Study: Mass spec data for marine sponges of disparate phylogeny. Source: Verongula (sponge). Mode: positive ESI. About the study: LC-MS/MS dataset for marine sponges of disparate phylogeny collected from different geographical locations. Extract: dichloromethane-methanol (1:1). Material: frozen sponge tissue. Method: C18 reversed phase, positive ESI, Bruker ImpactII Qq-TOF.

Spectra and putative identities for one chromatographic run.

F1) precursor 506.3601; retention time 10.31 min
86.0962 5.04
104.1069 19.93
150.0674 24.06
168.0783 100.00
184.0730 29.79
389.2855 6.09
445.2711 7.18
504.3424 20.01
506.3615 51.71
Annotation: The ion is C26H53NO6P+. Confidence 0.99.
Peaks: 86.0962 C5H12N+ | 104.1069 C5H14NO+ | 168.0783 C5H15NO3P+ | 184.0730 C5H15NO4P+ | 506.3615 precursor

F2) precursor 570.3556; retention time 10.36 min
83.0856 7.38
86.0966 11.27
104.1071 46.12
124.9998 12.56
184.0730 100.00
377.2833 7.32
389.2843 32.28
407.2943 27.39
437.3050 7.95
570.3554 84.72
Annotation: Level 3: LPC 22:5 | C30H52NO7P | [M+H]+.
Peaks: 83.0856 C6H11+ | 86.0966 C5H12N+ | 104.1071 C5H14NO+ | 124.9998 C2H6O4P+ | 184.0730 C5H15NO4P+ | 377.2833 C27H37O+ loss of C3H16NO6P | 389.2843 C28H37O+ loss of C2H16NO6P | 407.2943 C28H39O2+ loss of C2H14NO5P | 437.3050 C29H41O3+ loss of CH12NO4P | 570.3554 precursor

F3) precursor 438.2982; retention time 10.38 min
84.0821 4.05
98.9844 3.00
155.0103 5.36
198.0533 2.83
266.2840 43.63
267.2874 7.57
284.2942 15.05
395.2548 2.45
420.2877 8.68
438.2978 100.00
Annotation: [M+H]+ of LPE O-16:1, C21H44NO6P; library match, given at the level the spectrum supports.
Peaks: 98.9844 H4O4P+ | 155.0103 C3H8O5P+ | 198.0533 C5H13NO5P+ | 266.2840 C18H36N+ loss of C3H9O6P | 284.2942 C18H38NO+ loss of C3H7O5P | 420.2877 C21H43NO5P+ loss of H2O | 438.2978 precursor

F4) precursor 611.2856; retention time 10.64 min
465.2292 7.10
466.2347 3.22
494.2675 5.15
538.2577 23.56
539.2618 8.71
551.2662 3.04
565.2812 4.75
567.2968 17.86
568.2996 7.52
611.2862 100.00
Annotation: Likely formula C35H38N4O6 ([M+H]+, ion C35H39N4O6+). Confidence 0.96.
Peaks: 465.2292 C29H29N4O2+ loss of C6H10O4 | 538.2577 C34H36NO5+ loss of CH3N3O | 565.2812 C34H37N4O4+ loss of CH2O2 | 567.2968 C34H39N4O4+ loss of CO2 | 611.2862 precursor

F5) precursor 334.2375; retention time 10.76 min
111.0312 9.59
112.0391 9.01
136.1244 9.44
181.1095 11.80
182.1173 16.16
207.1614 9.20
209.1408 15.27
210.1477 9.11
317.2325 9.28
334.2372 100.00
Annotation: The ion is C20H32NO3+. Confidence 0.99.
Peaks: 111.0312 C5H5NO2+• | 112.0391 C5H6NO2+ | 181.1095 C10H15NO2+• | 182.1173 C10H16NO2+ loss of C10H16O | 207.1614 C13H21NO+• | 209.1408 C12H19NO2+• | 334.2372 precursor

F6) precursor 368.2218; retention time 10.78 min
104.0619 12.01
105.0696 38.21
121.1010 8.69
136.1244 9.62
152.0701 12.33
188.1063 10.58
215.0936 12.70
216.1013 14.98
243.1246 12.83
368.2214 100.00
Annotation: The ion is C23H30NO3+. Confidence 0.99.
Peaks: 104.0619 C8H8+• | 105.0696 C8H9+ | 121.1010 C9H13+ | 152.0701 C8H10NO2+ | 188.1063 C12H14NO+ loss of C11H16O2 | 215.0936 C13H13NO2+• | 216.1013 C13H14NO2+ loss of C10H16O | 243.1246 C15H17NO2+• | 368.2214 precursor

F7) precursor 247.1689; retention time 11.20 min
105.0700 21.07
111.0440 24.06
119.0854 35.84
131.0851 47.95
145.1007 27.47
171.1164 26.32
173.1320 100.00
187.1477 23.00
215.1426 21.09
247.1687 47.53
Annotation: The ion is C16H23O2+. Confidence 1.00.
Peaks: 105.0700 C8H9+ loss of C8H14O2 | 111.0440 C6H7O2+ loss of C10H16 | 119.0854 C9H11+ loss of C7H12O2 | 131.0851 C10H11+ loss of C6H12O2 | 145.1007 C11H13+ loss of C5H10O2 | 171.1164 C13H15+ loss of C3H8O2 | 173.1320 C13H17+ loss of C3H6O2 | 187.1477 C14H19+ loss of C2H4O2 | 215.1426 C15H19O+ loss of CH4O | 247.1687 precursor

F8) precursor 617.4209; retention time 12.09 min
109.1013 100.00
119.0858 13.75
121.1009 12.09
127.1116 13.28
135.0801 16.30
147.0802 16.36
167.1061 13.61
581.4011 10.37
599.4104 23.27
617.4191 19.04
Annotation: The ion is C40H57O5+. Likely class: Prenol lipids. Confidence 0.99.
Peaks: 109.1013 C8H13+ | 119.0858 C9H11+ | 121.1009 C9H13+ | 127.1116 C8H15O+ | 135.0801 C9H11O+ | 147.0802 C10H11O+ | 167.1061 C10H15O2+ | 599.4104 C40H55O4+ loss of H2O | 617.4191 precursor

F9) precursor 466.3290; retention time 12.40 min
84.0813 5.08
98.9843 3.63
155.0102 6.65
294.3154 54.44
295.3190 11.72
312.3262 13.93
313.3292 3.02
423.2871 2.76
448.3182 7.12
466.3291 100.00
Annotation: The ion is C23H49NO6P+. Confidence 1.00.
Peaks: 84.0813 C5H10N+ | 98.9843 H4O4P+ | 155.0102 C3H8O5P+ | 294.3154 C20H40N+ loss of C3H9O6P | 312.3262 C20H42NO+ loss of C3H7O5P | 423.2871 C21H44O6P+ loss of C2H5N | 448.3182 C23H47NO5P+ loss of H2O | 466.3291 precursor

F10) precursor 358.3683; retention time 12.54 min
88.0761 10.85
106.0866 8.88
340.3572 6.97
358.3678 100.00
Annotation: The ion is C22H48NO2+. Confidence 1.00.
Peaks: 340.3572 C22H46NO+ loss of H2O | 358.3678 precursor

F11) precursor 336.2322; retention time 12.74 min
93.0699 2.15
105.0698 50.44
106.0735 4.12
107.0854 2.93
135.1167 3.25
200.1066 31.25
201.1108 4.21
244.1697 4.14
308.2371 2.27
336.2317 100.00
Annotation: Likely formula C23H29NO ([M+H]+, ion C23H30NO+). Confidence 0.91.
Peaks: 93.0699 C7H9+ | 105.0698 C8H9+ | 107.0854 C8H11+ | 135.1167 C10H15+ | 200.1066 C13H14NO+ loss of C10H16 | 244.1697 C16H22NO+ loss of C7H8 | 308.2371 C22H30N+ loss of CO | 336.2317 precursor
Possible structures for C23H29NO [M+H]+ (probability): C=C1CCCC2(C)CC3C(=C(C)C(=O)N3CCc3ccccc3)CC12 (in silico), p=0.08 | C=C1C=CCC(C)(C)C1CCC1=CCN(CCc2ccccc2)C1=O (in silico), p=0.04 | other, p=0.88

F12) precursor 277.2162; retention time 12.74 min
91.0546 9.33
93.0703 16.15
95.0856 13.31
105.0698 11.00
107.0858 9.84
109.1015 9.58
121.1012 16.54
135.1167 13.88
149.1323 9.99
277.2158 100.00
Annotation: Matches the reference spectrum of FA 18:3;O: C18H30O3, ion [M+H-H2O]+.
Peaks: 91.0546 C7H7+ loss of C11H22O2 | 93.0703 C7H9+ loss of C11H20O2 | 95.0856 C7H11+ loss of C11H18O2 | 105.0698 C8H9+ loss of C10H20O2 | 107.0858 C8H11+ loss of C10H18O2 | 109.1015 C8H13+ loss of C10H16O2 | 121.1012 C9H13+ loss of C9H16O2 | 135.1167 C10H15+ loss of C8H14O2 | 149.1323 C11H17+ loss of C7H12O2 | 277.2158 precursor

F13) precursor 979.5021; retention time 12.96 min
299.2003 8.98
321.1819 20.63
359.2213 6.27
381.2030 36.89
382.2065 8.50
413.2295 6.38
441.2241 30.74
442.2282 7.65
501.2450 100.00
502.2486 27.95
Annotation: The ion is C52H76NaO16+. Confidence 0.96.
Peaks: 299.2003 C20H27O2+ | 321.1819 C20H26NaO2+ | 359.2213 C22H31O4+ | 381.2030 C22H30NaO4+ | 413.2295 C23H34NaO5+ | 441.2241 C24H34NaO6+ | 501.2450 C26H38NaO8+

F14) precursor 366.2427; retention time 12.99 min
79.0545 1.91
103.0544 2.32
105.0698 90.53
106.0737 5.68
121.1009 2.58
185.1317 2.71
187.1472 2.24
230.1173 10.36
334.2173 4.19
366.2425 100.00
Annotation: The ion is C24H32NO2+. Confidence 0.98.
Peaks: 105.0698 C8H9+ | 230.1173 C14H16NO2+ loss of C10H16 | 334.2173 C23H28NO+ loss of CH4O | 366.2425 precursor

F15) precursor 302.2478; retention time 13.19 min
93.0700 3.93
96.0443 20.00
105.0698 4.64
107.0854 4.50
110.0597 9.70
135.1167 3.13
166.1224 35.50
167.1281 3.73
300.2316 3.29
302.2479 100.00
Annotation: The ion is C20H32NO+. Confidence 1.00.
Peaks: 93.0700 C7H9+ | 96.0443 C5H6NO+ | 105.0698 C8H9+ loss of C12H23NO | 107.0854 C8H11+ loss of C12H21NO | 110.0597 C6H8NO+ loss of C14H24 | 135.1167 C10H15+ loss of C10H17NO | 166.1224 C10H16NO+ loss of C10H16 | 302.2479 precursor

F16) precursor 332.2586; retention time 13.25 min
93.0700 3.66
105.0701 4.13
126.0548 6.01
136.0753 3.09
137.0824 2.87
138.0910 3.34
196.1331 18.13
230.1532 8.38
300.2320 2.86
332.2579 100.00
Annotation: Likely formula C21H33NO2 ([M+H]+, ion C21H34NO2+). Confidence 0.91.
Peaks: 93.0700 C7H9+ | 105.0701 C8H9+ | 126.0548 C6H8NO2+ | 136.0753 C8H10NO+ loss of C13H24O | 138.0910 C8H12NO+ loss of C13H22O | 196.1331 C11H18NO2+ loss of C10H16 | 230.1532 C15H20NO+ loss of C6H14O | 300.2320 C20H30NO+ loss of CH4O | 332.2579 precursor

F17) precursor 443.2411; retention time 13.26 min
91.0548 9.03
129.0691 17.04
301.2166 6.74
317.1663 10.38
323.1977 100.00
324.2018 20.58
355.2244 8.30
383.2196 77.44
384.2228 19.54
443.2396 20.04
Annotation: Likely formula C24H36O6 ([M+Na]+, ion C24H36NaO6+). Confidence 0.97.
Peaks: 91.0548 C7H7+ | 129.0691 C10H9+ | 301.2166 C20H29O2+ loss of C4H7NaO4 | 323.1977 C20H28NaO2+ loss of C4H8O4 | 355.2244 C21H32NaO3+ loss of C3H4O3 | 383.2196 C22H32NaO4+ loss of C2H4O2 | 443.2396 precursor

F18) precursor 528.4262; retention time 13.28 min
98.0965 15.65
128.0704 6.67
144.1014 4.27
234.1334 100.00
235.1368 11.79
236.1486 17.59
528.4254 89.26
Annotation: [M+H]+ of LDGTS 20:1, C30H57NO6 (rule-based lipid annotation). Double-bond position and branching are not determined.
Peaks: 98.0965 C6H12N+ | 128.0704 C6H10NO2+ | 144.1014 C7H14NO2+ | 234.1334 C10H20NO5+ | 236.1486 C10H22NO5+ | 528.4254 precursor

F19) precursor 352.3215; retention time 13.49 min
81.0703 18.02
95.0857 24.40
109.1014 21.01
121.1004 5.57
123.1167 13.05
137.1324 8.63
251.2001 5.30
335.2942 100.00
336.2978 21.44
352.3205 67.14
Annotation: The ion is C22H42NO2+. Confidence 0.99.
Peaks: 81.0703 C6H9+ | 95.0857 C7H11+ | 109.1014 C8H13+ | 121.1004 C9H13+ | 123.1167 C9H15+ | 137.1324 C10H17+ | 251.2001 C16H27O2+ loss of C6H15N | 335.2942 C22H39O2+ loss of NH3 | 352.3205 precursor

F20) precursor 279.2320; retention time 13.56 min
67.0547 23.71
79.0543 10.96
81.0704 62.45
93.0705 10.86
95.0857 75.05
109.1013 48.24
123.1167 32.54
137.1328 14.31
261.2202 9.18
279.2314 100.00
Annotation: The ion is C18H31O2+. Likely class: Fatty Acyls. Confidence 1.00.
Peaks: 67.0547 C5H7+ | 79.0543 C6H7+ | 81.0704 C6H9+ loss of C12H22O2 | 93.0705 C7H9+ loss of C11H22O2 | 95.0857 C7H11+ loss of C11H20O2 | 109.1013 C8H13+ loss of C10H18O2 | 123.1167 C9H15+ loss of C9H16O2 | 137.1328 C10H17+ loss of C8H14O2 | 261.2202 C18H29O+ loss of H2O | 279.2314 precursor

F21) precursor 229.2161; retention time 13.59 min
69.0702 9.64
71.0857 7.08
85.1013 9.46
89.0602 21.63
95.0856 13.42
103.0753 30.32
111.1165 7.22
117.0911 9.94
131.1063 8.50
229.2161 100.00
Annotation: Likely formula C14H28O2 ([M+H]+, ion C14H29O2+). Likely class: Fatty Acyls. Confidence 0.98.
Peaks: 69.0702 C5H9+ loss of C9H20O2 | 71.0857 C5H11+ loss of C9H18O2 | 85.1013 C6H13+ loss of C8H16O2 | 95.0856 C7H11+ loss of C7H18O2 | 103.0753 C5H11O2+ loss of C9H18 | 111.1165 C8H15+ loss of C6H14O2 | 117.0911 C6H13O2+ loss of C8H16 | 131.1063 C7H15O2+ loss of C7H14 | 229.2161 precursor
Possible structures for C14H28O2 [M+H]+ (probability): Ethyl dodecanoate, CCCCCCCCCCCC(=O)OCC, p=0.08 | Myristic acid, CCCCCCCCCCCCCC(=O)O, p=0.07 | other, p=0.85

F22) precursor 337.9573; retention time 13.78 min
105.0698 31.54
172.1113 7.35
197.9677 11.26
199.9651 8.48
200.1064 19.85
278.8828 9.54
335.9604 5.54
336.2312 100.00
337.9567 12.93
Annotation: No annotation.

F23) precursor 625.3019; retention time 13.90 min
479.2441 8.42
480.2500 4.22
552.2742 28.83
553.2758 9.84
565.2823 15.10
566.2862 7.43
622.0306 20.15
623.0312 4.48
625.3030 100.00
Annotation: Not annotated.

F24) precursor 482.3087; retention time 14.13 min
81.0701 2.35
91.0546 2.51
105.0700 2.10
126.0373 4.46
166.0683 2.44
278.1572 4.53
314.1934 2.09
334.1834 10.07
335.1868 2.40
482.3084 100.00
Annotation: Ion C30H44NO2S+; neutral C30H43NO2S, RDBE 10; structure open.
Peaks: 81.0701 C6H9+ | 91.0546 C7H7+ | 105.0700 C8H9+ | 126.0373 C6H8NS+ | 166.0683 C9H12NS+ | 278.1572 C16H24NOS+ | 314.1934 C20H28NS+ loss of C10H16O2 | 334.1834 C19H28NO2S+ loss of C11H16 | 482.3084 precursor

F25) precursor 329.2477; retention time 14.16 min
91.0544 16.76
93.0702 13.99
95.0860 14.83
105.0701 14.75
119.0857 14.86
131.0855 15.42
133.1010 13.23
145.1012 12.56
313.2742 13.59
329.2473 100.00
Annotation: The ion is C22H33O2+. Confidence 1.00.
Peaks: 91.0544 C7H7+ | 93.0702 C7H9+ | 95.0860 C7H11+ | 105.0701 C8H9+ | 119.0857 C9H11+ | 131.0855 C10H11+ loss of C12H22O2 | 133.1010 C10H13+ loss of C12H20O2 | 145.1012 C11H13+ loss of C11H20O2 | 329.2473 precursor

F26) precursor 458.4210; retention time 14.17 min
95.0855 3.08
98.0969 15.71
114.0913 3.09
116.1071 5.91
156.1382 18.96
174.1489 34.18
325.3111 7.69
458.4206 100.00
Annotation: The ion is C27H56NO4+. Confidence 0.99.
Peaks: 95.0855 C7H11+ | 98.0969 C6H12N+ | 114.0913 C6H12NO+ | 116.1071 C6H14NO+ | 156.1382 C9H18NO+ | 174.1489 C9H20NO2+ | 325.3111 C21H41O2+ loss of C6H15NO2 | 458.4206 precursor

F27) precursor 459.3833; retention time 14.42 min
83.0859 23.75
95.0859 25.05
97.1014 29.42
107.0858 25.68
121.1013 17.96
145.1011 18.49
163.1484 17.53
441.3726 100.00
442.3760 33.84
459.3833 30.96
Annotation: Likely formula C30H50O3 ([M+H]+, ion C30H51O3+). Confidence 0.91.
Peaks: 83.0859 C6H11+ | 95.0859 C7H11+ | 97.1014 C7H13+ | 107.0858 C8H11+ | 121.1013 C9H13+ | 145.1011 C11H13+ | 163.1484 C12H19+ | 441.3726 C30H49O2+ loss of H2O | 459.3833 precursor
Possible structures for C30H50O3 [M+H]+ (probability): Secogorgosterol, CC(C)C(C)C1(C)CC1C(C)C1CCC(C2CC=C3CC(O)CCC3(C)C2=O)C1(C)CCO, p=0.33 | other, p=0.67

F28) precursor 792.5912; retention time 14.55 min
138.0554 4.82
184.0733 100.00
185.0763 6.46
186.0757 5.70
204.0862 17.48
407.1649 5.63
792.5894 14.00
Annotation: [M+H]+ of PC O-38:6, C46H82NO7P (rule-based lipid annotation).
Peaks: 138.0554 C7H8NO2+ | 184.0733 C5H15NO4P+ | 792.5894 precursor

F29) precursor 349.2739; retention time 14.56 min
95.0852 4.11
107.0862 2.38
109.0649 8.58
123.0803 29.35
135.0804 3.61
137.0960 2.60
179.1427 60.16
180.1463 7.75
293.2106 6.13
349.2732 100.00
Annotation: The ion is C22H37O3+. Confidence 1.00.
Peaks: 95.0852 C7H11+ | 109.0649 C7H9O+ | 123.0803 C8H11O+ | 135.0804 C9H11O+ | 137.0960 C9H13O+ | 179.1427 C12H19O+ loss of C10H18O2 | 293.2106 C18H29O3+ loss of C4H8 | 349.2732 precursor

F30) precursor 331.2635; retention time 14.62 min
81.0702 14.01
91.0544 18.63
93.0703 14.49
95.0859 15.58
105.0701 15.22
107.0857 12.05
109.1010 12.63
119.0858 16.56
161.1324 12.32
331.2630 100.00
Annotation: The ion is C22H35O2+. Likely class: Fatty Acyls. Confidence 1.00.
Peaks: 81.0702 C6H9+ | 91.0544 C7H7+ | 93.0703 C7H9+ | 95.0859 C7H11+ | 105.0701 C8H9+ | 107.0857 C8H11+ | 109.1010 C8H13+ | 119.0858 C9H11+ | 161.1324 C12H17+ loss of C10H18O2 | 331.2630 precursor
